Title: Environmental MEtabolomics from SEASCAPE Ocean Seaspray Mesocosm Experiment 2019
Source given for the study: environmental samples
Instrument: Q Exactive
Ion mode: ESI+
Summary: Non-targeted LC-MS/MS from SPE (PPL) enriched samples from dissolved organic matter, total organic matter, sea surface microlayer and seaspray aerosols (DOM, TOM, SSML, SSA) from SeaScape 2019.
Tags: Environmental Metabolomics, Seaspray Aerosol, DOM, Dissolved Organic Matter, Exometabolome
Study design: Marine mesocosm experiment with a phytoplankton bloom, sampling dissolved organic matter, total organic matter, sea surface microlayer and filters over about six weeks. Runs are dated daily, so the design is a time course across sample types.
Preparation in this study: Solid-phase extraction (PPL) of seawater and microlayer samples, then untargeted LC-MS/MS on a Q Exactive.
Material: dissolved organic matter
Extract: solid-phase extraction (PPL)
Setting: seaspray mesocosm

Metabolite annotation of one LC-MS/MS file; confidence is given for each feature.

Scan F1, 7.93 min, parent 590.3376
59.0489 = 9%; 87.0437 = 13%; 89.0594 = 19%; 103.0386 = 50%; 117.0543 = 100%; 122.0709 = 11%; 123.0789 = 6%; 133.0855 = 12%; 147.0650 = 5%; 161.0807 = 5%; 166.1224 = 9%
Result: C25H52NO14+; most likely C25H48O14 as [M+NH4]+. No structure assigned. Likely class: Carboxylic acids and derivatives.
Ranked candidates for C25H48O14 [M+NH4]+: COC(=O)CCOCCOCCOCCOCCOCCOCCOCCOCCOCCOCC(=O)OC, p=0.26; CCOC(=O)COCCOCCOCCOCCOCCOCCOCCOCCOCCOCC(=O)OC (in silico), p=0.09; COC(=O)COCCOCCOCCOCCOCCOCCOCCOCCOCCOCCOC(C)=O, p=0.08; COC(=O)CCOCCOCCOCCOCCOCCOCCOCCOCCOCCOCCC(=O)O, p=0.05; not listed, p=0.52
Annotated peaks: m/z 59.0489 C3H7O+; m/z 87.0437 C4H7O2+; m/z 89.0594 C4H9O2+; m/z 103.0386 C4H7O3+; m/z 117.0543 C5H9O3+; m/z 133.0855 C6H13O3+; m/z 147.0650 C6H11O4+; m/z 161.0807 C7H13O4+; m/z 166.1224 C10H16NO+

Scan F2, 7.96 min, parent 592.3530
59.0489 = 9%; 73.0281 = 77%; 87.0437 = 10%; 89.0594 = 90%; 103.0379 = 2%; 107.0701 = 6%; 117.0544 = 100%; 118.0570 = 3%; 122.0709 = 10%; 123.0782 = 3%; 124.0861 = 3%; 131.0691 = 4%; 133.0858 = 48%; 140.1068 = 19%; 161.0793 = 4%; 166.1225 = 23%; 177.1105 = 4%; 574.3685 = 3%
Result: The ion is C25H54NO14+. Likely class: Carboxylic acids and derivatives.
Annotated peaks: m/z 59.0489 C3H7O+; m/z 73.0281 C3H5O2+; m/z 87.0437 C4H7O2+; m/z 89.0594 C4H9O2+; m/z 107.0701 C4H11O3+; m/z 117.0544 C5H9O3+; m/z 131.0691 C6H11O3+; m/z 133.0858 C6H13O3+; m/z 166.1225 C10H16NO+

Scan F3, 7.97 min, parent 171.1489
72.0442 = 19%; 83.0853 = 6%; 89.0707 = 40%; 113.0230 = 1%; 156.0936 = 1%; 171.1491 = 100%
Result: C9H19N2O+; most likely C9H18N2O as [M+H]+. No structure assigned.
Ranked candidates for C9H18N2O [M+H]+: 3-Cyclohexyl-1,1-dimethylurea, CN(C)C(=O)NC1CCCCC1, p=0.28; not listed, p=0.72
Annotated peaks: m/z 72.0442 C3H6NO+; m/z 83.0853 C6H11+; m/z 89.0707 C3H9N2O+; m/z 171.1491 precursor

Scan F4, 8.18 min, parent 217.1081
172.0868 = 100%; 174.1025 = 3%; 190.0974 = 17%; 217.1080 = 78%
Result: C11H13N4O+; most likely C11H12N4O as [M+H]+. No structure assigned.
Annotated peaks: m/z 172.0868 C10H10N3+; m/z 190.0974 C10H12N3O+; m/z 217.1080 precursor

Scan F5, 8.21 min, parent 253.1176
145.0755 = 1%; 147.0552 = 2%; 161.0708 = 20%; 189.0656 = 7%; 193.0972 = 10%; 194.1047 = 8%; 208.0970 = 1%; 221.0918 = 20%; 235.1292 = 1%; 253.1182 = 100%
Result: C12H17N2O4+; most likely C12H16N2O4 as [M+H]+. No structure assigned.
Ranked candidates for C12H16N2O4 [M+H]+: methyl 3-[5-(3-methoxy-3-oxopropyl)pyrazin-2-yl]propanoate, COC(=O)CCc1cnc(CCC(=O)OC)cn1, p=0.11; not listed, p=0.89
Annotated peaks: m/z 147.0552 C8H7N2O+; m/z 161.0708 C9H9N2O+; m/z 189.0656 C10H9N2O2+; m/z 193.0972 C10H13N2O2+; m/z 194.1047 C10H14N2O2+•; m/z 208.0970 C11H14NO3+; m/z 221.0918 C11H13N2O3+; m/z 253.1182 precursor

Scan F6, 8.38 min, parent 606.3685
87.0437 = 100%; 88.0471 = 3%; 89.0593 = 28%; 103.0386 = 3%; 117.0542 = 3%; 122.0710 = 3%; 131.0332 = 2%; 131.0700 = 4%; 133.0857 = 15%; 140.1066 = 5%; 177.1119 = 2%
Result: C26H56NO14+; most likely C26H52O14 as [M+NH4]+. No structure assigned. Likely class: Carboxylic acids and derivatives.
Ranked candidates for C26H52O14 [M+NH4]+: CC(=O)OCCOCCOCCOCCOCCOCCOCCOCCOCCOCCOCCOCCO (in silico), p=0.23; not listed, p=0.77
Annotated peaks: m/z 87.0437 C4H7O2+; m/z 89.0593 C4H9O2+; m/z 133.0857 C6H13O3+

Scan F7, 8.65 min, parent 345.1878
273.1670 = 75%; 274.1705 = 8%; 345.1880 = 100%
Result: C15H30NaO7+; most likely C15H30O7 as [M+Na]+. No structure assigned.
Ranked candidates for C15H30O7 [M+Na]+: CC(O)COC(C)COC(C)COC(C)COCCC(=O)O, p=0.22; CC(O)COC(C)COC(C)COC(C)COC(C)C(=O)O (in silico), p=0.12; CCCCOCCOCCOCCOCCOCCC(=O)O, p=0.07; not listed, p=0.59
Annotated peaks: m/z 273.1670 C12H26NaO5+; m/z 345.1880 precursor

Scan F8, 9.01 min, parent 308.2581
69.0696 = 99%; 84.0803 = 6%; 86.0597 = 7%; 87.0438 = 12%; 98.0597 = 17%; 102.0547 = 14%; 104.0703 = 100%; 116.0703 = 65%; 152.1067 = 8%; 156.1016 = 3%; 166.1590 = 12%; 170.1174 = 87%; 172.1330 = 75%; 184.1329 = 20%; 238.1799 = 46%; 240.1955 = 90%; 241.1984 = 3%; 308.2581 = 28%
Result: The ion is C19H34NO2+.
Annotated peaks: m/z 69.0696 C5H9+; m/z 84.0803 C5H10N+; m/z 86.0597 C4H8NO+; m/z 87.0438 C4H7O2+; m/z 98.0597 C5H8NO+; m/z 102.0547 C4H8NO2+; m/z 104.0703 C4H10NO2+; m/z 116.0703 C5H10NO2+; m/z 152.1067 C9H14NO+; m/z 166.1590 C11H20N+; m/z 170.1174 C9H16NO2+; m/z 172.1330 C9H18NO2+; m/z 184.1329 C10H18NO2+; m/z 238.1799 C14H24NO2+; m/z 240.1955 C14H26NO2+; m/z 308.2581 precursor

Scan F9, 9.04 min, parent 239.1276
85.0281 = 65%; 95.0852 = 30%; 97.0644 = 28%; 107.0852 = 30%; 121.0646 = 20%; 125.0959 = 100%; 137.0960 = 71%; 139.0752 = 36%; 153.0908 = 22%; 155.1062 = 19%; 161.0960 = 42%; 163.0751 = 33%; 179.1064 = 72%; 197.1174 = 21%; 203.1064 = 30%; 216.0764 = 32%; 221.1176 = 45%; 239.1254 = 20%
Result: C13H19O4+; most likely C13H18O4 as [M+H]+. No structure assigned.
Annotated peaks: m/z 85.0281 C4H5O2+; m/z 95.0852 C7H11+; m/z 97.0644 C6H9O+; m/z 107.0852 C8H11+; m/z 121.0646 C8H9O+; m/z 125.0959 C8H13O+; m/z 137.0960 C9H13O+; m/z 139.0752 C8H11O2+; m/z 153.0908 C9H13O2+; m/z 155.1062 C9H15O2+; m/z 161.0960 C11H13O+; m/z 163.0751 C10H11O2+; m/z 179.1064 C11H15O2+; m/z 197.1174 C11H17O3+; m/z 203.1064 C13H15O2+; m/z 221.1176 C13H17O3+; m/z 239.1254 precursor

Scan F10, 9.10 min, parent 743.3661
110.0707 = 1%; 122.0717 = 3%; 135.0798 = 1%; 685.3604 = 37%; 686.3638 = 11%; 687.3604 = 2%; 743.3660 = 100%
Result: C31H60NaO18+; most likely C31H60O18 as [M+Na]+. No structure assigned. Likely class: Carboxylic acids and derivatives. Another ion of the same compound would help confirm this.

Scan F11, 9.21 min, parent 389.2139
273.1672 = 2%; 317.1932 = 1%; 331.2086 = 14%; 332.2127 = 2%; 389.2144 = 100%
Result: C17H34NaO8+; most likely C17H34O8 as [M+Na]+. No structure assigned.
Ranked candidates for C17H34O8 [M+Na]+: CC(O)COC(C)COC(C)COC(C)COC(C)COCC(=O)O (in silico), p=0.09; CC(CO)OCC(C)OCC(C)OCC(C)OCC(C)OCC(=O)O (in silico), p=0.07; not listed, p=0.84
Annotated peaks: m/z 273.1672 C12H26NaO5+; m/z 317.1932 C14H30NaO6+; m/z 331.2086 C15H32NaO6+; m/z 389.2144 precursor

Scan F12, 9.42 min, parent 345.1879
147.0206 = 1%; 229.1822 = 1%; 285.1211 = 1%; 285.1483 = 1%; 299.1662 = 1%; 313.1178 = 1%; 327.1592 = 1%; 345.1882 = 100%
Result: No annotation.

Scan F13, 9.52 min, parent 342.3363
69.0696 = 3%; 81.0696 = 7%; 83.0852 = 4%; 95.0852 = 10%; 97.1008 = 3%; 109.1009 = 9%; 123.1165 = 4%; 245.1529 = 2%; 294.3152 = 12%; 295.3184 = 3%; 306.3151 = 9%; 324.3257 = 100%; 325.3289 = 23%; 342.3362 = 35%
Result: The ion is C21H44NO2+.
Annotated peaks: m/z 81.0696 C6H9+; m/z 95.0852 C7H11+; m/z 109.1009 C8H13+; m/z 294.3152 C20H40N+; m/z 306.3151 C21H40N+; m/z 324.3257 C21H42NO+; m/z 342.3362 precursor

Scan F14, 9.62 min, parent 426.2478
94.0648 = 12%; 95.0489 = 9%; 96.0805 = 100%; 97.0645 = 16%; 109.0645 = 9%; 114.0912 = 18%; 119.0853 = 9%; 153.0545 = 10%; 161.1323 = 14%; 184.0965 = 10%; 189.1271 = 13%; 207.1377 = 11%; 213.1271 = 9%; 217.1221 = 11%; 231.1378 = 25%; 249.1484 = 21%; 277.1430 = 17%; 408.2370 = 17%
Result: The ion is C22H36NO7+.
Annotated peaks: m/z 94.0648 C6H8N+; m/z 95.0489 C6H7O+; m/z 96.0805 C6H10N+; m/z 97.0645 C6H9O+; m/z 109.0645 C7H9O+; m/z 114.0912 C6H12NO+; m/z 119.0853 C9H11+; m/z 153.0545 C8H9O3+; m/z 161.1323 C12H17+; m/z 184.0965 C9H14NO3+; m/z 189.1271 C13H17O+; m/z 207.1377 C13H19O2+; m/z 213.1271 C15H17O+; m/z 217.1221 C14H17O2+; m/z 231.1378 C15H19O2+; m/z 249.1484 C15H21O3+; m/z 277.1430 C16H21O4+; m/z 408.2370 C22H34NO6+

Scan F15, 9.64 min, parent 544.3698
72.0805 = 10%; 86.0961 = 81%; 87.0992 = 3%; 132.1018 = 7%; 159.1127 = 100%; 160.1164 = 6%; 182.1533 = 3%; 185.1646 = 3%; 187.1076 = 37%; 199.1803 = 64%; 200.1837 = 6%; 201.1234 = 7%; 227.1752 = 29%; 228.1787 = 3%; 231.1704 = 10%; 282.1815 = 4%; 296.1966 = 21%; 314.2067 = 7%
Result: C26H50N5O7+; most likely C26H49N5O7 as [M+H]+. No structure assigned. Likely class: Carboxylic acids and derivatives.
Annotated peaks: m/z 72.0805 C4H10N+; m/z 86.0961 C5H12N+; m/z 132.1018 C6H14NO2+; m/z 159.1127 C7H15N2O2+; m/z 187.1076 C8H15N2O3+; m/z 199.1803 C11H23N2O+; m/z 201.1234 C9H17N2O3+; m/z 227.1752 C12H23N2O2+; m/z 231.1704 C11H23N2O3+; m/z 296.1966 C15H26N3O3+; m/z 314.2067 C15H28N3O4+

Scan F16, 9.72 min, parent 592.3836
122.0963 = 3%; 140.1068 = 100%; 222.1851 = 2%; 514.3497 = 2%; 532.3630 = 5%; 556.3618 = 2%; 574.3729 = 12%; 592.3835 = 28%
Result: The ion is C33H54NO8+.
Annotated peaks: m/z 140.1068 C8H14NO+; m/z 532.3630 C31H50NO6+; m/z 574.3729 C33H52NO7+; m/z 592.3835 precursor

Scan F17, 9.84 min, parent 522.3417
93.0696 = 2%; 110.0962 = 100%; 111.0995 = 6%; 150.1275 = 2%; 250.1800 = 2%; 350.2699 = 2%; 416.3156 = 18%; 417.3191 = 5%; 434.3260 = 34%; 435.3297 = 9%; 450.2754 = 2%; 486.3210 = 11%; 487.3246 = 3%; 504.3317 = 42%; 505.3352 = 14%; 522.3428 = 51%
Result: Best ion formula, uncertain: C29H48NO7+.
Annotated peaks: m/z 110.0962 C7H12N+; m/z 416.3156 C26H42NO3+; m/z 434.3260 C26H44NO4+; m/z 486.3210 C29H44NO5+; m/z 504.3317 C29H46NO6+; m/z 522.3428 precursor

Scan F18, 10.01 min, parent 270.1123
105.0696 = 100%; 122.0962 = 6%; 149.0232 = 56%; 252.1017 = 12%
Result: C16H16NO3+; most likely C16H15NO3 as [M+H]+. No structure assigned. Likely class: Benzene and substituted derivatives.
Ranked candidates for C16H15NO3 [M+H]+: N-Phenethyl-phthalamic acid, O=C(O)c1ccccc1C(=O)NCCc1ccccc1, p=0.48; not listed, p=0.52
Annotated peaks: m/z 105.0696 C8H9+; m/z 122.0962 C8H12N+; m/z 149.0232 C8H5O3+; m/z 252.1017 C16H14NO2+

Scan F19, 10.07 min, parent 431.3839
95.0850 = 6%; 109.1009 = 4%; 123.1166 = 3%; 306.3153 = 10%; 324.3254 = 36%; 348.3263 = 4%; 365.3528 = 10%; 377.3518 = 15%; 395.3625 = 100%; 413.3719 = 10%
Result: C24H51N2O4+; most likely C24H50N2O4 as [M+H]+. No structure assigned.
Annotated peaks: m/z 95.0850 C7H11+; m/z 109.1009 C8H13+; m/z 306.3153 C21H40N+; m/z 324.3254 C21H42NO+; m/z 365.3528 C23H45N2O+; m/z 377.3518 C24H45N2O+; m/z 395.3625 C24H47N2O2+; m/z 413.3719 C24H49N2O3+

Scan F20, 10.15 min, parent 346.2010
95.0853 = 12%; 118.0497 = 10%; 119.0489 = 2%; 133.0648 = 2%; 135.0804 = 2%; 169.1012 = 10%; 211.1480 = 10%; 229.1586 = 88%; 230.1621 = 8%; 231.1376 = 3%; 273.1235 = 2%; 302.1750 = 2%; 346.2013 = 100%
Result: The ion is C20H28NO4+.
Annotated peaks: m/z 95.0853 C7H11+; m/z 118.0497 C4H8NO3+; m/z 169.1012 C13H13+; m/z 211.1480 C16H19+; m/z 229.1586 C16H21O+; m/z 346.2013 precursor

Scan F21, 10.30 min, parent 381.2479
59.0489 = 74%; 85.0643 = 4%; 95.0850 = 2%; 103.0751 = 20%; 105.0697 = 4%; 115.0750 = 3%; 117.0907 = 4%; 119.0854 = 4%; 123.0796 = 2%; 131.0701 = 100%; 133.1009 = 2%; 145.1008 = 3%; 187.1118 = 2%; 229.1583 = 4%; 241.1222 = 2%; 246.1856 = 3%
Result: C18H37O8+; most likely C18H36O8 as [M+H]+. No structure assigned. Likely class: Organooxygen compounds.
Ranked candidates for C18H36O8 [M+H]+: CC(O)COC(C)COC(C)COC(C)COC(C)COC(C)C(=O)O (in silico), p=0.18; CC(O)COC(C)COC(C)COC(C)C(=O)OC(C)COC(C)CO, p=0.05; CC(O)COC(C)COC(C)COC(C)COC(C)COCCC(=O)O, p=0.03; not listed, p=0.74
Annotated peaks: m/z 59.0489 C3H7O+; m/z 103.0751 C5H11O2+; m/z 117.0907 C6H13O2+; m/z 119.0854 C9H11+; m/z 131.0701 C6H11O3+

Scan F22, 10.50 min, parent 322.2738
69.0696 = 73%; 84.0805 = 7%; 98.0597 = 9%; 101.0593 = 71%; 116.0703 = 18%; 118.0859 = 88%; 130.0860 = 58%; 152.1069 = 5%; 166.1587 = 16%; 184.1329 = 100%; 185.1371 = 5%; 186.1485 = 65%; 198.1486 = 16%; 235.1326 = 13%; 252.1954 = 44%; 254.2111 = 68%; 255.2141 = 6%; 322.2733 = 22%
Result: C20H36NO2+; most likely C20H35NO2 as [M+H]+. No structure assigned.
Annotated peaks: m/z 69.0696 C5H9+; m/z 84.0805 C5H10N+; m/z 98.0597 C5H8NO+; m/z 101.0593 C5H9O2+; m/z 116.0703 C5H10NO2+; m/z 118.0859 C5H12NO2+; m/z 130.0860 C6H12NO2+; m/z 152.1069 C9H14NO+; m/z 166.1587 C11H20N+; m/z 184.1329 C10H18NO2+; m/z 186.1485 C10H20NO2+; m/z 198.1486 C11H20NO2+; m/z 252.1954 C15H26NO2+; m/z 254.2111 C15H28NO2+; m/z 322.2733 precursor

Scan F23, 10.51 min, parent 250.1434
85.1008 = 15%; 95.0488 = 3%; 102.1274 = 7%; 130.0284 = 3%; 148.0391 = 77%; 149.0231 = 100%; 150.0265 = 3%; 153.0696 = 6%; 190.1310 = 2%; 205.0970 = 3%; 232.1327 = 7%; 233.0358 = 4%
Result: The ion is C14H20NO3+. Likely class: Benzene and substituted derivatives.
Annotated peaks: m/z 85.1008 C6H13+; m/z 102.1274 C6H16N+; m/z 148.0391 C8H6NO2+; m/z 149.0231 C8H5O3+; m/z 153.0696 C12H9+; m/z 232.1327 C14H18NO2+

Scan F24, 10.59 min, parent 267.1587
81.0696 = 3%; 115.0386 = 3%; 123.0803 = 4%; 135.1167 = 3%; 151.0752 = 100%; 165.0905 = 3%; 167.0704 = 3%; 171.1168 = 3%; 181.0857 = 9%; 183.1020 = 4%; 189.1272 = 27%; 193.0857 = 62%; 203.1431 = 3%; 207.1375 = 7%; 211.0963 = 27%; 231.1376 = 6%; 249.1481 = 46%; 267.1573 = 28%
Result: The ion is C15H23O4+.
Annotated peaks: m/z 151.0752 C9H11O2+; m/z 181.0857 C10H13O3+; m/z 183.1020 C10H15O3+; m/z 189.1272 C13H17O+; m/z 193.0857 C11H13O3+; m/z 207.1375 C13H19O2+; m/z 211.0963 C11H15O4+; m/z 231.1376 C15H19O2+; m/z 249.1481 C15H21O3+; m/z 267.1573 precursor

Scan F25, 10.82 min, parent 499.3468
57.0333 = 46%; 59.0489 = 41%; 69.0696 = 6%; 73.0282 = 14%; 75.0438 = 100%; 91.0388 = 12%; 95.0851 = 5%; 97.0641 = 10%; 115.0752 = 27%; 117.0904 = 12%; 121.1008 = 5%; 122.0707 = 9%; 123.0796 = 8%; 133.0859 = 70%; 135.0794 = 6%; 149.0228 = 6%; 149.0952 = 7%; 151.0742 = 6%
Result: C24H51O10+; most likely C24H50O10 as [M+H]+. No structure assigned.
Annotated peaks: m/z 57.0333 C3H5O+; m/z 59.0489 C3H7O+; m/z 69.0696 C5H9+; m/z 73.0282 C3H5O2+; m/z 75.0438 C3H7O2+; m/z 91.0388 C3H7O3+; m/z 95.0851 C7H11+; m/z 97.0641 C6H9O+; m/z 115.0752 C6H11O2+; m/z 117.0904 C6H13O2+; m/z 121.1008 C9H13+; m/z 123.0796 C8H11O+; m/z 133.0859 C6H13O3+; m/z 135.0794 C9H11O+; m/z 149.0228 C8H5O3+; m/z 149.0952 C10H13O+; m/z 151.0742 C9H11O2+

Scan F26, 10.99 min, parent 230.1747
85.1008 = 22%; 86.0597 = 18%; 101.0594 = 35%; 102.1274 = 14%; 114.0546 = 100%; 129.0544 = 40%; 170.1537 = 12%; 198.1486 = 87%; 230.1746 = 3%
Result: C12H24NO3+; most likely C12H23NO3 as [M+H]+. No structure assigned. Likely class: Fatty Acyls.
Annotated peaks: m/z 85.1008 C6H13+; m/z 86.0597 C4H8NO+; m/z 101.0594 C5H9O2+; m/z 102.1274 C6H16N+; m/z 114.0546 C5H8NO2+; m/z 129.0544 C6H9O3+; m/z 170.1537 C10H20NO+; m/z 198.1486 C11H20NO2+; m/z 230.1746 precursor

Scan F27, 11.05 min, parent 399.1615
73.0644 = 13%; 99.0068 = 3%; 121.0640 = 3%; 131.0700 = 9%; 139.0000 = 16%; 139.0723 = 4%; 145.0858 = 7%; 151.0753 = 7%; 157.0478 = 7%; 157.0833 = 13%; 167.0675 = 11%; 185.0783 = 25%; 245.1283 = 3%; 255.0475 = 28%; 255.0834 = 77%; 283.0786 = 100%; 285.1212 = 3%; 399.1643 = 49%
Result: C17H28NaO9+; most likely C17H28O9 as [M+Na]+. No structure assigned.
Annotated peaks: m/z 73.0644 C4H9O+; m/z 131.0700 C6H11O3+; m/z 139.0000 C4H4NaO4+; m/z 145.0858 C7H13O3+; m/z 151.0753 C9H11O2+; m/z 157.0833 C6H14NaO3+; m/z 167.0675 C7H12NaO3+; m/z 185.0783 C7H14NaO4+; m/z 255.0475 C9H12NaO7+; m/z 255.0834 C10H16NaO6+; m/z 283.0786 C11H16NaO7+; m/z 399.1643 precursor

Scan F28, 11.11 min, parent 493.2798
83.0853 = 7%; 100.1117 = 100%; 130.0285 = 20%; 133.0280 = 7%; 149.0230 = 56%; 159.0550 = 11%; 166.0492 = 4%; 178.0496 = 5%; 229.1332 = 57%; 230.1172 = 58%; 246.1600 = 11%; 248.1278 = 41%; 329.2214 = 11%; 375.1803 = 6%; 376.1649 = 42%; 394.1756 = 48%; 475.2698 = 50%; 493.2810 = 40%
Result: The ion is C28H37N4O4+. Likely class: Benzene and substituted derivatives.
Annotated peaks: m/z 83.0853 C6H11+; m/z 100.1117 C6H14N+; m/z 133.0280 C8H5O2+; m/z 149.0230 C8H5O3+; m/z 159.0550 C9H7N2O+; m/z 178.0496 C9H8NO3+; m/z 229.1332 C14H17N2O+; m/z 230.1172 C14H16NO2+; m/z 246.1600 C14H20N3O+; m/z 248.1278 C14H18NO3+; m/z 329.2214 C20H29N2O2+; m/z 375.1803 C22H23N4O2+; m/z 376.1649 C22H22N3O3+; m/z 394.1756 C22H24N3O4+; m/z 475.2698 C28H35N4O3+; m/z 493.2810 precursor

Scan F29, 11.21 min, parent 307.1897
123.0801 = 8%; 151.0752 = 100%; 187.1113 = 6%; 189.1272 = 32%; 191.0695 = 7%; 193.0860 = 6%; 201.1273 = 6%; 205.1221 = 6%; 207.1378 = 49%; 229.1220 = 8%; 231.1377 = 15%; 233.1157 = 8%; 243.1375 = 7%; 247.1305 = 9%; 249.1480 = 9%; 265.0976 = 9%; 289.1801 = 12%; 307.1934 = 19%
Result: The ion is C18H27O4+.
Annotated peaks: m/z 123.0801 C8H11O+; m/z 151.0752 C9H11O2+; m/z 187.1113 C13H15O+; m/z 189.1272 C13H17O+; m/z 191.0695 C11H11O3+; m/z 193.0860 C11H13O3+; m/z 201.1273 C14H17O+; m/z 205.1221 C13H17O2+; m/z 207.1378 C13H19O2+; m/z 229.1220 C15H17O2+; m/z 231.1377 C15H19O2+; m/z 243.1375 C16H19O2+; m/z 249.1480 C15H21O3+; m/z 289.1801 C18H25O3+
